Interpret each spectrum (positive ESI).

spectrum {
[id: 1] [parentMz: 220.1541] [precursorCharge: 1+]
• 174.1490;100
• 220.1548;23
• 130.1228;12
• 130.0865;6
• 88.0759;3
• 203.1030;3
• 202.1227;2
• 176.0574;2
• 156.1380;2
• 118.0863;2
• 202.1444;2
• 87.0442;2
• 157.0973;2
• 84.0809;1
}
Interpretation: C10H22NO4+; most likely C10H21NO4 as [M+H]+. No structure assigned. Likely class: Carboxylic acids and derivatives. RT 0.4 min.
Ranked candidates for C10H21NO4 [M+H]+: CC(C)CC(C(=O)O)N(CCO)CCO (in silico) (0.14) | CCC(C)C(C(=O)O)N(CCO)CCO (in silico) (0.05) | other (0.81)
Peaks: m/z 130.0865 C6H12NO2+ loss of C4H10O2 | m/z 130.1228 C7H16NO+ loss of C3H6O3 | m/z 174.1490 C9H20NO2+ loss of CH2O2 | m/z 220.1548 C10H22NO4+ (precursor)

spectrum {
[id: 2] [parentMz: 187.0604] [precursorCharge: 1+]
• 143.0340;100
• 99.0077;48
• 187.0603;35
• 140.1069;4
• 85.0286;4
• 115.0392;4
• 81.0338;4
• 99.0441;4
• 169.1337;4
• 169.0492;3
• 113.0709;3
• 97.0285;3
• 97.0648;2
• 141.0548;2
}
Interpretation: The ion is C8H11O5+. RT 0.5 min.
Peaks: m/z 99.0077 C4H3O3+ loss of C4H8O2 | m/z 143.0340 C6H7O4+ loss of C2H4O | m/z 187.0603 C8H11O5+ (precursor)

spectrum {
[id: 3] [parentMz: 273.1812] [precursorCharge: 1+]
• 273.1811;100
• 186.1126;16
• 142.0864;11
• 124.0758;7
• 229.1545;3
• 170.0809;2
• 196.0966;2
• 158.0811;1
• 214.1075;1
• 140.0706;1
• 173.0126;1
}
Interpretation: The ion is C13H25N2O4+. RT 0.5 min.
Peaks: m/z 124.0758 C7H10NO+ | m/z 140.0706 C7H10NO2+ | m/z 142.0864 C7H12NO2+ | m/z 158.0811 C7H12NO3+ | m/z 170.0809 C8H12NO3+ | m/z 186.1126 C9H16NO3+ loss of C4H9NO | m/z 196.0966 C10H14NO3+ loss of C3H11NO | m/z 214.1075 C10H16NO4+ loss of C3H9N | m/z 229.1545 C11H21N2O3+ loss of C2H4O | m/z 273.1811 C13H25N2O4+ (precursor)

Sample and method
Instrument: Q Exactive
Sample: run type: blank
Data set: Homechem LCMS data
Tags: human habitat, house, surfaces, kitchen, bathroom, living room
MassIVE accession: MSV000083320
